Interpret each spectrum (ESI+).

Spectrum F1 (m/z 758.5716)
137.080=80 C5H13O4+;146.980=74;184.074=999;185.077=138
205.090=69;278.217=60;346.260=61 C18H36NO5+;551.263=71
572.193=69;758.566=110 precursor
What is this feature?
[M+H]+ of PC 34:2, C42H80NO8P. (p = 0.99). tR 400 s.

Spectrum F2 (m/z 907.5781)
184.075=64;313.271=375 C19H37O3+;314.278=127;393.243=62
436.283=247;437.278=114;454.293=999;454.371=77
455.297=237;456.296=141
What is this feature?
The ion is C42H89N2O14P2+. (p = 1.00). tR 402 s.

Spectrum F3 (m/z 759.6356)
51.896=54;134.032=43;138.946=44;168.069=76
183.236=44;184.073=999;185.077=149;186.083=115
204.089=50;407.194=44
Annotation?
Lipid: SM 38:1;O2 (C43H87N2O6P, [M+H]+). tR 421 s.

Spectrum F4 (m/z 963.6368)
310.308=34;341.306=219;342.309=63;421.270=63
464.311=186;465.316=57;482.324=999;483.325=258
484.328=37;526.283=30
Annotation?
The ion is C46H97N2O14P2+. (p = 0.95). tR 440 s.

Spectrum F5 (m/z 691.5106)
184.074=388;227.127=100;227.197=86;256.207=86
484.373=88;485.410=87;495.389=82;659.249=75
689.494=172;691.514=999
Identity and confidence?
Unknown. tR 576 s.

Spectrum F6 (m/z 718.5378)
106.098=128;109.100=256 C8H13+;184.073=999;265.256=129
313.278=147;344.269=133;575.502=224 C37H67O4+;577.519=748 C37H69O4+
578.517=359;580.534=128
Best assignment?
The ion is C39H77NO8P+. Likely class: Glycerophospholipids. (p = 1.00). tR 610 s.

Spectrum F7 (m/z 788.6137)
117.092=95 C6H13O2+;124.941=93;164.009=120 C4H7NO4P+;184.074=999
185.079=295;603.545=93;649.517=123 C36H74O7P+;747.491=149
785.573=114;786.601=95
What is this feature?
phosphatidylcholine; PC 36:1; C44H86NO8P; [M+H]+. Only the total of carbons and double bonds is known. tR 737 s.

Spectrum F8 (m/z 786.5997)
146.001=68 C4H5NO3P+;164.007=117;184.073=999;185.080=73 C9H13O4+
233.029=104;263.239=69;312.067=84;542.500=64
784.570=66;786.594=196 precursor
What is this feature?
phosphatidylcholine; PC 36:2; C44H84NO8P; [M+H]+. tR 744 s.

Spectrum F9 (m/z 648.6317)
147.016=84;212.925=90;252.272=175;264.269=999 C18H34N+
282.277=359 C18H36NO+;283.286=185;296.942=84;336.368=80
343.334=80 C25H43+;646.633=114
What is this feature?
Head-group and chain ions give ceramide: Cer 18:1;O2/24:1, C42H81NO3, [M+H]+. Double-bond positions are not determined. tR 767 s.

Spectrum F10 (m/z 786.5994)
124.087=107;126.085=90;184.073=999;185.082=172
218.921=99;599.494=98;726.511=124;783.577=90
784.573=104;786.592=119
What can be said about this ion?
phosphatidylcholine; PC 36:2; C44H84NO8P; [M+H]+. tR 767 s.

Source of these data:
Species named by the depositors: Homo sapiens
Instrument: maXis
Preparation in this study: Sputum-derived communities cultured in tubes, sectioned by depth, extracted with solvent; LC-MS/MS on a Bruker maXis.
Material: sputum culture section
Project: 3D WinCF Tubes
